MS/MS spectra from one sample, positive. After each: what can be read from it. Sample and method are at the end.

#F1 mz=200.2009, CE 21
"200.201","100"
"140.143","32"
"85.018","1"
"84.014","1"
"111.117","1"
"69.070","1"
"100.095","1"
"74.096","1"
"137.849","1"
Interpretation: Composition C12H26NO+; not identified further. Eluted at 1646 s.

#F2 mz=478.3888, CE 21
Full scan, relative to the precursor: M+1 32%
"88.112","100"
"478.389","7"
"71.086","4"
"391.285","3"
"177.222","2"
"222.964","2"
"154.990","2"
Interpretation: Best ion formula, uncertain: C29H52NO4+. Eluted at 1648 s.

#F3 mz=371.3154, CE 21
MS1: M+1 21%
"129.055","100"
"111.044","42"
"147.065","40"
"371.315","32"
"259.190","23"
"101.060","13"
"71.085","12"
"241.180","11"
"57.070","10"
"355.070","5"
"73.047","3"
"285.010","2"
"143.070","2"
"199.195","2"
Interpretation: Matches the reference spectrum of Di(2-ethylhexyl) adipate. Formula C22H42O4, ion [M+H]+, structure CCCCC(CC)COC(=O)CCCCC(=O)OCC(CC)CCCC. (Fatty Acyls). Eluted at 1648 s.

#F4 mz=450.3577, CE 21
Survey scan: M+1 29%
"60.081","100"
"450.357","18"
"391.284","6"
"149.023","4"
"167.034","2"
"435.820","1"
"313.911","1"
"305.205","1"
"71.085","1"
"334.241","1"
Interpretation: Composition C27H48NO4+; not identified further. Eluted at 1651 s.

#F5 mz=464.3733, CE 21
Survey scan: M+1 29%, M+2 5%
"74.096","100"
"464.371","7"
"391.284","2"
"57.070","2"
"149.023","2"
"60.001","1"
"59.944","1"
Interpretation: Best ion formula, uncertain: C28H50NO4+. Eluted at 1651 s.

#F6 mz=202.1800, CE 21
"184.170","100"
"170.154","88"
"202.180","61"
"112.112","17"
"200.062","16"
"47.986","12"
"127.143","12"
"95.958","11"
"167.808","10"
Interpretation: Ion C11H24NO2+, likely [M+H]+ of C11H23NO2; structure open. Eluted at 1653 s.
Structure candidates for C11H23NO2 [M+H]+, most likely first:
  11-aminoundecanoicacid, NCCCCCCCCCCC(=O)O: 0.11
  other: 0.89

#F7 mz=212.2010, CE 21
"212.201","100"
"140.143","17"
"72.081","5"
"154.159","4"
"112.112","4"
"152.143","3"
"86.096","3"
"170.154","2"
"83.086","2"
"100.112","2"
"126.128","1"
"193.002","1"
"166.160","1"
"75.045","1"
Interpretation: Fragments: 154.159 C10H20N+, 140.143 C9H18N+, 72.081 C4H10N+. Composition C13H26NO+; not identified further. Eluted at 1654 s.

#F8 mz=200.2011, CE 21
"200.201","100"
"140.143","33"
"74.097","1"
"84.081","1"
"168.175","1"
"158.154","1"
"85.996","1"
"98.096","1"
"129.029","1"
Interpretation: Composition C12H26NO+; not identified further. Eluted at 1655 s.

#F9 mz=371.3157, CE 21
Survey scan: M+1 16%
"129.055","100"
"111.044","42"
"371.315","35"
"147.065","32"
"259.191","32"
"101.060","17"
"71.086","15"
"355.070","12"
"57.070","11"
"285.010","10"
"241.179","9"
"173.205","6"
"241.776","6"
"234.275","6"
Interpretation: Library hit: Di(2-ethylhexyl) adipate; C22H42O4; [M+H]+; CCCCC(CC)COC(=O)CCCCC(=O)OCC(CC)CCCC. (Fatty Acyls). Eluted at 1657 s.

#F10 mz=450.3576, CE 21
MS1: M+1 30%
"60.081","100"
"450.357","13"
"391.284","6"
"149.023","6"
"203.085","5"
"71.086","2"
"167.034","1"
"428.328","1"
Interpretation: Main product ions: 391.284 C24H39O4+, 149.023 C8H5O3+, 60.081 C3H10N+. Composition C27H48NO4+; not identified further. Eluted at 1660 s.

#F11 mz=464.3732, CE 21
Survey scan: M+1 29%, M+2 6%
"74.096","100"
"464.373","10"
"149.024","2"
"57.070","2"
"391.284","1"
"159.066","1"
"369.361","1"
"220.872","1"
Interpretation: Best ion formula, uncertain: C28H50NO4+. Eluted at 1660 s.

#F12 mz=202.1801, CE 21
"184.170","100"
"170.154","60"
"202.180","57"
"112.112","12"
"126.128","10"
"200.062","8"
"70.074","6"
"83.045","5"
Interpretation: Fragment formulas: 184.170 C11H22NO+, 170.154 C10H20NO+. Ion C11H24NO2+, likely [M+H]+ of C11H23NO2; structure open. Eluted at 1663 s.
Structure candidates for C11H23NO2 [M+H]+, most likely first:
  11-aminoundecanoicacid, NCCCCCCCCCCC(=O)O: 0.11
  other: 0.89

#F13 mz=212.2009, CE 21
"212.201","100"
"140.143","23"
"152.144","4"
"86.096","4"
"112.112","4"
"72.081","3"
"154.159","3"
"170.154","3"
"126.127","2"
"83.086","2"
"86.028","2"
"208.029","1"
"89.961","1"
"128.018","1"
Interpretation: Main product ions: 154.159 C10H20N+, 152.144 C10H18N+, 140.143 C9H18N+, 112.112 C7H14N+, 86.096 C5H12N+, 72.081 C4H10N+. Composition C13H26NO+; not identified further. Eluted at 1664 s.

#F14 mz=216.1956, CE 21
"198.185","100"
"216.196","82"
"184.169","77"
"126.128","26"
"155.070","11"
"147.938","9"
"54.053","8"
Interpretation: Ion C12H26NO2+, likely [M+H]+ of C12H25NO2; structure open. Eluted at 1664 s.

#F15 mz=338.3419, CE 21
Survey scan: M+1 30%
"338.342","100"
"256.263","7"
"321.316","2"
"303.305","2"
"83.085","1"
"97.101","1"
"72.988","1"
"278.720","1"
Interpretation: Assigned ions: 321.316 C22H41O+, 303.305 C22H39+, 256.263 C16H34NO+, 97.101 C7H13+, 83.085 C6H11+. Composition C22H44NO+; not identified further. Eluted at 1666 s.

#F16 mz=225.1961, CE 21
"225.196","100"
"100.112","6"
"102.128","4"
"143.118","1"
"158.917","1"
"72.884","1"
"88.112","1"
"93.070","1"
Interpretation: Assigned ions: 143.118 C7H15N2O+, 102.128 C6H16N+, 100.112 C6H14N+, 93.070 C7H9+, 88.112 C5H14N+. C13H24N2O, seen as [M+H]+; assigned to Dicyclohexylurea, O=C(NC1CCCCC1)NC1CCCCC1. Class: Organic carbonic acids and derivatives. Eluted at 1668 s.
Structure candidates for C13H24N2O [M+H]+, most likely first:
  Dicyclohexylurea, O=C(NC1CCCCC1)NC1CCCCC1: 0.91
  other: 0.09

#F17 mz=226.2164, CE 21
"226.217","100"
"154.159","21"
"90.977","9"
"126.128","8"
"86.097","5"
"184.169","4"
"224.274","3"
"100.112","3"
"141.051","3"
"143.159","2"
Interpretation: Composition C14H28NO+; not identified further. Eluted at 1668 s.

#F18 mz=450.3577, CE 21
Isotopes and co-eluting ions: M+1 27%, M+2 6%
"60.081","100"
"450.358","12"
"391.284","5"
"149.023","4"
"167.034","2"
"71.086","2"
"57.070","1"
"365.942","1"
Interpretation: Composition C27H48NO4+; not identified further. Eluted at 1668 s.

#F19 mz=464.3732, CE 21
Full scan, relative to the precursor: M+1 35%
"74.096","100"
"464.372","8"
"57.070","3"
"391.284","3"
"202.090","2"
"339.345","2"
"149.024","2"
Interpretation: Best ion formula, uncertain: C28H50NO4+. Eluted at 1668 s.

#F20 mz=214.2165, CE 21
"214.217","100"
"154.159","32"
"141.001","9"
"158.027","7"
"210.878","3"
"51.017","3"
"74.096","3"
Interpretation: Ion C13H28NO+, likely [M+H]+ of C13H27NO; structure open. Eluted at 1671 s.

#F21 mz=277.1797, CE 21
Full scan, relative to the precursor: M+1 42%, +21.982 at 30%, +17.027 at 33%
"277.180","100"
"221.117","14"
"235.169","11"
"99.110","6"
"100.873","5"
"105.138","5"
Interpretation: Composition C17H25O3+; not identified further. Eluted at 1672 s.
Structure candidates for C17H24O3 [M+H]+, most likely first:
  COc1cc(CC=C(C)C)c(O)c2c1CCC(C)(C)O2: 0.07
  COc1c2c(cc3c1OC(C)(C)CC3)OC(C)(C)CC2: 0.04
  other: 0.89

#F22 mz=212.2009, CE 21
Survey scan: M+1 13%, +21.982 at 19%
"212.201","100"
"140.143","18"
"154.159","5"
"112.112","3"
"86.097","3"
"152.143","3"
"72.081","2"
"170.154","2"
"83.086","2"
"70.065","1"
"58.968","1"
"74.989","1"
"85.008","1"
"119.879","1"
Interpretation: Main product ions: 154.159 C10H20N+, 140.143 C9H18N+, 112.112 C7H14N+, 86.097 C5H12N+. Composition C13H26NO+; not identified further. Eluted at 1672 s.

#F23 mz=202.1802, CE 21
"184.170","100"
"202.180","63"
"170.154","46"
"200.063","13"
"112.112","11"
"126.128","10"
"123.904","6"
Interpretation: Main product ions: 184.170 C11H22NO+, 170.154 C10H20NO+. Ion C11H24NO2+, likely [M+H]+ of C11H23NO2; structure open. Eluted at 1672 s.
Structure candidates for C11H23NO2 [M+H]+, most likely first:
  11-aminoundecanoicacid, NCCCCCCCCCCC(=O)O: 0.11
  other: 0.89

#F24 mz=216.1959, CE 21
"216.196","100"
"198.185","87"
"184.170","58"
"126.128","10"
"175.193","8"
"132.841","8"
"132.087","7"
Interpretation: Ion C12H26NO2+, likely [M+H]+ of C12H25NO2; structure open. Eluted at 1672 s.

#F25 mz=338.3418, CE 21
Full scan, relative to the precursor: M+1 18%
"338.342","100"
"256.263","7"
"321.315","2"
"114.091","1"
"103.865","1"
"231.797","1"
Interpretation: Main product ions: 321.315 C22H41O+, 256.263 C16H34NO+, 114.091 C6H12NO+. Composition C22H44NO+; not identified further. Eluted at 1675 s.
Structure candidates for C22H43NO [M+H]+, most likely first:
  N-cyclohexylhexadecanamide, CCCCCCCCCCCCCCCC(=O)NC1CCCCC1: 0.12
  other: 0.88

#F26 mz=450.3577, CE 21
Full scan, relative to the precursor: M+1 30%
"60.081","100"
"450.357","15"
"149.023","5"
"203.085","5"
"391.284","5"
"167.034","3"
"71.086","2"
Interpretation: Peaks explained: 391.284 C24H39O4+, 149.023 C8H5O3+, 60.081 C3H10N+. Composition C27H48NO4+; not identified further. Eluted at 1677 s.

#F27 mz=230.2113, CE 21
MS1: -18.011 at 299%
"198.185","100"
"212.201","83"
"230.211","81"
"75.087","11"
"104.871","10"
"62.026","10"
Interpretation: Ion C13H28NO2+, likely [M+H]+ of C13H27NO2; structure open. Eluted at 1678 s.

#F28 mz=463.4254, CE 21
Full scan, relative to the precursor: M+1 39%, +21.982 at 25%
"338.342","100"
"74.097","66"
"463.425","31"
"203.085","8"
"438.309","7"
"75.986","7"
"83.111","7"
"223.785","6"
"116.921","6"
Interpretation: Fragments: 338.342 C22H44NO+, 74.097 C4H12N+. Composition C29H55N2O2+; not identified further. Eluted at 1679 s.

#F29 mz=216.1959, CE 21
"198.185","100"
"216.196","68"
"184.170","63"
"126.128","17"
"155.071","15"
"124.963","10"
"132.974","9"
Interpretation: Ion C12H26NO2+, likely [M+H]+ of C12H25NO2; structure open. Eluted at 1681 s.

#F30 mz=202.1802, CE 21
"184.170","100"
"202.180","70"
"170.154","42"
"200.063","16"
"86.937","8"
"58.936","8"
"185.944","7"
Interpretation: Ion C11H24NO2+, likely [M+H]+ of C11H23NO2; structure open. Eluted at 1681 s.
Structure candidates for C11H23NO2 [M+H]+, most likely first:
  11-aminoundecanoicacid, NCCCCCCCCCCC(=O)O: 0.11
  other: 0.89

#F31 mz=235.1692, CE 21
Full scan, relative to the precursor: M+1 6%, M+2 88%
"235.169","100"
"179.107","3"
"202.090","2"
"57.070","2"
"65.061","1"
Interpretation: Main product ions: 179.107 C11H15O2+, 57.070 C4H9+. Composition C15H23O2+; not identified further. Eluted at 1683 s.
Structure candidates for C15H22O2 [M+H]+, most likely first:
  3,5-Di-tert-butylsalicylaldehyde, CC(C)(C)c1cc(C=O)c(O)c(C(C)(C)C)c1: 0.23
  3,5-Ditert-butyl-4-hydroxybenzaldehyde, CC(C)(C)c1cc(C=O)cc(C(C)(C)C)c1O: 0.10
  butan-2-yl 4-tert-butylbenzoate, CCC(C)OC(=O)c1ccc(C(C)(C)C)cc1: 0.03
  other: 0.64

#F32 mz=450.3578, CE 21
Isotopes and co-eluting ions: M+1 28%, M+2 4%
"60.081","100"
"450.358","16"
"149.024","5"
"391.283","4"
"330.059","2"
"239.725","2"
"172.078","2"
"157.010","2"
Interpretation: Fragment formulas: 391.283 C24H39O4+, 149.024 C8H5O3+, 60.081 C3H10N+. Composition C27H48NO4+; not identified further. Eluted at 1686 s.

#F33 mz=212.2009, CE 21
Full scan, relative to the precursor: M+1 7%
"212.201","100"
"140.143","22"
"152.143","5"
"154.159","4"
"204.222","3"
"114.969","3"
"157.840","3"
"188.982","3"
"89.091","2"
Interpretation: Composition C13H26NO+; not identified further. Eluted at 1690 s.

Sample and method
Source: Homo sapiens; human cytomegalovirus
Acquired on: Thermo Orbitrap Exploris 240
Preparation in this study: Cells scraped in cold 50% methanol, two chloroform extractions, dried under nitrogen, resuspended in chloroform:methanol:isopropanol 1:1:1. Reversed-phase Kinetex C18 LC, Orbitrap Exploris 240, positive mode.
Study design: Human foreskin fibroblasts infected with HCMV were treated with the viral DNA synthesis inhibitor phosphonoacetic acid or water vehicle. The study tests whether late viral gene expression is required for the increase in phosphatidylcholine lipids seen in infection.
This injection: material: cultured primary fibroblast cells; method: positive mode, reversed phase C18; time: 72 hours post infection; treatment: HCMV infection with vehicle (water); strain: primary human foreskin fibroblasts (HFF)
Project: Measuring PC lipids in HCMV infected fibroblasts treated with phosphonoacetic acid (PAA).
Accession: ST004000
